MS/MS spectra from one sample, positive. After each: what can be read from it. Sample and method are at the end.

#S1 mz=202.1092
"68.0498","2.7"  "79.0292","4.2" [C4H3N2+]  "81.0448","2.7"
"83.0604","1.4"  "93.0447","5.6" [C5H5N2+]  "95.0604","2.9"
"96.0443","1.3"  "97.0760","1.4"  "107.0603","1.7"
"111.9684","1.4"  "119.0604","2.6"  "120.0557","16.9" [C6H6N3+ (C4H6N2 lost)]
"121.0514","1.3"  "121.0640","4.5"  "122.0715","3.1"
"124.0871","2.7"  "134.0714","4.3" [C7H8N3+ (C3H4N2 lost)]  "135.0665","2.0"
"136.0872","2.0"  "149.0823","1.7"  "160.0868","1.3"
"161.0821","100.0" [C8H9N4+ (C2H3N lost)]  "162.0879","8.0"  "163.0980","2.7"
"175.0980","2.3"  "179.0928","14.3"  "180.0957","1.5"
"202.1088","18.5" [precursor]
ID: Ion formula C10H12N5+; adduct and structure open. Retention time: 6.2 min.

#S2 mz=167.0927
"56.0500","1.2"  "59.0608","2.3"  "70.0654","1.1"
"81.0449","1.2"  "83.0605","2.8"  "84.0558","1.2"
"84.0809","1.1"  "85.0762","1.5"  "97.0761","1.3"
"98.0712","1.7"  "107.0604","1.2"  "109.0761","4.3" [C6H9N2+ (CH2N2O lost)]
"110.0718","1.0"  "111.0918","3.3"  "112.0872","1.1"
"122.0714","1.8"  "124.0872","15.2" [C6H10N3+ (HNCO lost)]  "125.0824","100.0" [C5H9N4+ (C2H2O lost)]
"126.0665","1.4"  "126.0862","5.8"  "126.1023","1.8"
"150.1027","4.4"  "167.0925","11.6" [precursor]
ID: Likely formula C7H10N4O ([M+H]+, ion C7H11N4O+). Likely class: Organonitrogen compounds. Retention time: 6.1 min.
Ranked candidates for C7H10N4O [M+H]+: CC(=O)Nc1nc(C)nc(C)n1 (in silico) (6%) | CC(=O)Nc1nnc(C)c(C)n1 (in silico) (5%) | N-[6-(methylamino)pyrimidin-4-yl]acetamide, CNc1cc(NC(C)=O)ncn1 (4%) | other (85%)

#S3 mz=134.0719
"54.0344","3.2"  "64.9276","6.7"  "65.0264","5.6"
"66.0342","4.3" [C4H4N+ (C3H4N2 lost)]  "67.0295","2.3"  "67.0421","3.0"
"68.0498","5.4" [C4H6N+ (C3H2N2 lost)]  "69.0213","3.9"  "81.0449","2.9"
"82.0527","2.6"  "84.0320","9.0"  "90.0008","3.0"
"92.0370","5.2"  "93.0448","100.0" [C5H5N2+ (C2H3N lost)]  "94.0526","76.8" [C5H6N2+•]
"95.0605","17.0" [C5H7N2+ (C2HN lost)]  "96.0682","8.9"  "99.0062","2.8"
"106.0530","2.2"  "107.0606","7.0" [C6H7N2+ (HCN lost)]  "108.0566","2.6"
"108.0684","9.9"  "109.0762","9.0"  "111.0555","2.7"
"120.0558","3.5"  "123.9646","7.3"  "132.0561","6.2"
"134.0716","95.2" [precursor]
ID: Ion formula C7H8N3+; adduct and structure open. Retention time: 6.1 min.

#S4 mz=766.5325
"55.0547","30.9" [C4H7+]  "57.0704","20.7" [C4H9+]  "59.0501","14.8" [C3H7O+]
"67.0546","61.6" [C5H7+]  "69.0702","62.8" [C5H9+]  "79.0544","34.3" [C6H7+]
"81.0700","72.4" [C6H9+]  "83.0856","38.9" [C6H11+]  "91.0541","56.3" [C7H7+]
"93.0699","45.3" [C7H9+]  "95.0855","90.4" [C7H11+]  "97.1013","30.8" [C7H13+]
"105.0700","40.0" [C8H9+]  "107.0856","32.6" [C8H11+]  "109.1012","44.7" [C8H13+]
"117.0712","15.2" [C9H9+]  "119.0856","37.9" [C9H11+]  "121.1013","45.5" [C9H13+]
"123.1169","18.7" [C9H15+]  "133.1013","28.0" [C10H13+]  "135.1171","26.7" [C10H15+]
"145.1031","15.6"  "203.1795","22.9" [C15H23+]  "339.2895","100.0" [C21H39O3+]
"340.2940","27.9"  "447.3552","14.6"  "625.5191","98.1" [C41H69O4+]
"626.5205","48.8"
ID: Likely formula C43H76NO8P ([M+H]+, ion C43H77NO8P+). Likely class: Glycerophospholipids. Retention time: 6.3 min.

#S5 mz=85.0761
"56.0500","11.8" [C3H6N+ (CH3N lost)]  "57.0456","2.4" [C2H5N2+ (C2H4 lost)]  "57.0533","7.2"
"58.0656","21.9" [C3H8N+ (HCN lost)]  "59.0692","0.6"  "68.0498","21.3" [C4H6N+ (NH3 lost)]
"69.0538","0.5"  "69.0582","1.6"  "70.0661","2.9"
"71.0611","0.8"  "85.0761","100.0" [precursor]
ID: Ion formula C4H9N2+; adduct and structure open. Retention time: 6.2 min.

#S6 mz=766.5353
"55.0548","28.2" [C4H7+]  "57.0704","17.9" [C4H9+]  "67.0546","58.1" [C5H7+]
"69.0702","48.6" [C5H9+]  "79.0544","37.7" [C6H7+]  "81.0701","66.6" [C6H9+]
"83.0857","38.9" [C6H11+]  "91.0543","50.4" [C7H7+]  "93.0699","48.2" [C7H9+]
"95.0856","80.6" [C7H11+]  "97.0658","13.1" [C6H9O+]  "97.1012","27.4" [C7H13+]
"105.0699","34.1" [C8H9+]  "107.0857","26.5" [C8H11+]  "109.1013","37.5" [C8H13+]
"117.0700","14.0" [C9H9+]  "119.0858","39.2" [C9H11+]  "121.1013","38.1" [C9H13+]
"131.0858","15.0" [C10H11+]  "133.1015","24.9" [C10H13+]  "135.1173","27.9" [C10H15+]
"149.1330","14.2" [C11H17+]  "203.1802","17.4" [C15H23+]  "339.2897","100.0" [C21H39O3+]
"340.2942","26.4"  "447.3563","11.2"  "625.5187","73.6" [C41H69O4+]
"626.5244","36.6"
ID: Fragments are those of a phosphatidylethanolamine. Mass fits PE 38:5, C43H76NO8P, as [M+H]+. Sum composition; the individual chains are not resolved. Retention time: 6.1 min.

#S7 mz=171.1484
"55.0552","5.9" [C4H7+]  "56.0504","6.8" [C3H6N+]  "59.0608","14.6" [C2H7N2+]
"72.0447","54.7" [C3H6NO+ (C6H13N lost)]  "72.0817","5.9" [C4H10N+ (C5H9NO lost)]  "83.0612","8.8" [C4H7N2+ (C5H12O lost)]
"83.0856","13.4" [C6H11+ (C3H8N2O lost)]  "85.0762","10.1" [C4H9N2+ (C5H10O lost)]  "89.0710","85.9" [C3H9N2O+ (C6H10 lost)]
"91.0291","29.2"  "97.0772","5.5" [C5H9N2+ (C4H10O lost)]  "98.0724","7.5"
"105.0459","5.6"  "110.0726","4.9"  "111.0917","17.6" [C6H11N2+ (C3H8O lost)]
"112.0881","8.6"  "113.1075","20.8" [C6H13N2+ (C3H6O lost)]  "124.0871","9.4"
"126.1028","19.1"  "132.0560","24.8"  "133.0654","5.4"
"144.0571","4.7"  "146.0734","10.7"  "148.9790","6.4"
"149.9418","4.9"  "150.0678","7.0"  "154.1361","21.0"
"171.1492","100.0" [precursor]
ID: Likely formula C9H18N2O ([M+H]+, ion C9H19N2O+). Retention time: 6.1 min.
Ranked candidates for C9H18N2O [M+H]+: 3-Cyclohexyl-1,1-dimethylurea, CN(C)C(=O)NC1CCCCC1 (14%) | other (86%)

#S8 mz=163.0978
"54.0344","66.3" [C3H4N+]  "55.0377","3.4"  "56.0500","3.1"
"68.0498","3.9"  "72.9374","3.2"  "80.0370","3.9"
"81.0449","54.8" [C4H5N2+ (C4H6N2 lost)]  "82.0527","54.3"  "83.0560","2.3"
"83.0605","14.2" [C4H7N2+ (C4H4N2 lost)]  "95.0604","10.7" [C5H7N2+ (C3H4N2 lost)]  "97.0761","8.5" [C5H9N2+ (C3H2N2 lost)]
"98.0713","8.3" [C4H8N3+ (C4H3N lost)]  "107.0604","5.0" [C6H7N2+ (C2H4N2 lost)]  "110.0717","2.6"
"113.9638","9.5"  "120.0559","3.8"  "121.0636","10.4" [C6H7N3+•]
"121.0762","4.8" [C7H9N2+ (CH2N2 lost)]  "122.0715","100.0" [C6H8N3+ (C2H3N lost)]  "123.0667","6.7" [C5H7N4+ (C3H4 lost)]
"123.0792","44.4" [C6H9N3+•]  "124.0869","8.0" [C6H10N3+ (C2HN lost)]  "131.9745","6.5"
"136.0872","24.4" [C7H10N3+ (HCN lost)]  "140.0821","20.7"  "148.0869","4.2"
"163.0978","63.4" [precursor]
ID: Ion formula C8H11N4+; adduct and structure open. Retention time: 6.2 min.

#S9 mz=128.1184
"56.0500","1.4"  "58.0656","3.2"  "59.0608","15.0" [C2H7N2+ (C4H7N lost)]
"60.0448","7.4"  "70.0654","41.3" [C4H8N+ (C2H6N2 lost)]  "71.0688","2.0"
"72.0810","3.6"  "83.0605","5.6" [C4H7N2+ (C2H7N lost)]  "84.0809","2.8"
"85.0397","2.4"  "85.0761","23.7" [C4H9N2+ (C2H5N lost)]  "86.0064","2.0"
"86.0601","3.1"  "86.0714","1.2"  "86.0794","1.5"
"86.0965","1.6"  "87.0917","2.2"  "88.0757","1.1"
"94.0650","1.0"  "100.0869","1.2"  "111.0918","100.0" [C6H11N2+ (NH3 lost)]
"112.0878","1.2"  "112.0950","8.2"  "128.1183","12.6" [precursor]
ID: Ion formula C6H14N3+; adduct and structure open. Retention time: 6.1 min.
Ranked candidates for C6H13N3 [M+H]+: 2-(2-methyl-4,5-dihydroimidazol-1-yl)ethanamine, CC1=NCCN1CCN (10%) | other (90%)

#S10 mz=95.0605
"52.0187","0.9"  "54.0344","44.5" [C3H4N+ (C2H3N lost)]  "55.0296","6.5" [C2H3N2+ (C3H4 lost)]
"55.0378","1.9"  "55.0422","4.2"  "56.0500","2.0" [C3H6N+ (C2HN lost)]
"66.0342","0.8"  "67.0294","1.3"  "67.0419","0.7"
"68.0498","12.2" [C4H6N+ (HCN lost)]  "69.0451","1.5"  "69.0576","0.6"
"70.0291","1.4"  "70.0654","0.8"  "78.0341","1.2"
"80.0497","0.6"  "81.0449","7.2" [C4H5N2+ (CH2 lost)]  "93.0449","0.8"
"95.0604","100.0" [precursor]
ID: Ion formula C5H7N2+; adduct and structure open. Retention time: 6.1 min.

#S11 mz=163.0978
"54.0344","68.9" [C3H4N+]  "55.0377","2.6"  "56.0500","4.5" [C3H6N+]
"68.0498","4.5" [C4H6N+ (C4H5N3 lost)]  "72.9375","2.7"  "80.0370","3.5"
"81.0449","59.0" [C4H5N2+ (C4H6N2 lost)]  "82.0527","58.0"  "83.0560","2.9"
"83.0605","17.4" [C4H7N2+ (C4H4N2 lost)]  "95.0604","10.7" [C5H7N2+ (C3H4N2 lost)]  "97.0761","8.7" [C5H9N2+ (C3H2N2 lost)]
"98.0714","7.8" [C4H8N3+ (C4H3N lost)]  "107.0604","4.0"  "110.0715","3.7"
"113.9638","8.0"  "120.0558","4.3" [C6H6N3+ (C2H5N lost)]  "121.0636","10.1" [C6H7N3+•]
"121.0762","5.5" [C7H9N2+ (CH2N2 lost)]  "122.0715","100.0" [C6H8N3+ (C2H3N lost)]  "123.0666","6.9" [C5H7N4+ (C3H4 lost)]
"123.0792","49.3" [C6H9N3+•]  "124.0881","9.0" [C6H10N3+ (C2HN lost)]  "131.9744","4.4"
"136.0872","27.6" [C7H10N3+ (HCN lost)]  "140.0822","18.7"  "148.0869","5.5"
"163.0978","65.1" [precursor]
ID: Ion formula C8H11N4+; adduct and structure open. Retention time: 6.1 min.

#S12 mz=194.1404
"58.0656","36.1" [C3H8N+]  "59.0608","31.4" [C2H7N2+]  "70.0655","34.2" [C4H8N+]
"83.0605","34.3" [C4H7N2+]  "85.0762","52.4" [C4H9N2+]  "95.0604","27.5" [C5H7N2+ (C4H9N3 lost)]
"97.0761","44.9" [C5H9N2+ (C4H7N3 lost)]  "98.0724","29.1" [C4H8N3+ (C5H8N2 lost)]  "109.0764","33.1" [C6H9N2+ (C3H7N3 lost)]
"110.0715","76.8" [C5H8N3+ (C4H8N2 lost)]  "111.0918","89.2" [C6H11N2+ (C3H5N3 lost)]  "112.0871","100.0" [C5H10N3+ (C4H6N2 lost)]
"122.0728","25.2"  "124.0872","35.4" [C6H10N3+ (C3H6N2 lost)]  "135.0443","66.6"
"135.0808","21.3"  "136.0872","79.9" [C7H10N3+ (C2H6N2 lost)]  "137.1093","22.5"
"138.1029","42.5" [C7H12N3+ (C2H4N2 lost)]  "149.0843","39.4"  "150.1028","28.2" [C8H12N3+ (CH4N2 lost)]
"151.0977","48.7" [C7H11N4+ (C2H5N lost)]  "152.1204","31.7"  "153.1136","62.7" [C7H13N4+ (C2H3N lost)]
"176.1081","23.8"  "177.1134","48.5"  "179.1318","26.8"
"194.1430","66.4"
ID: Ion formula C9H16N5+; adduct and structure open. Retention time: 6.1 min.

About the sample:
Organism: Mus musculus
MS platform: Q-Exactive
Preparation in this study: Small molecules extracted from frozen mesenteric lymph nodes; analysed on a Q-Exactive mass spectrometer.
Genotype: LDLR knockout
Material: mesenteric lymph node
Medium: high-fat diet
Dataset: Mouse Mesenteric Lymph Node Metabolites
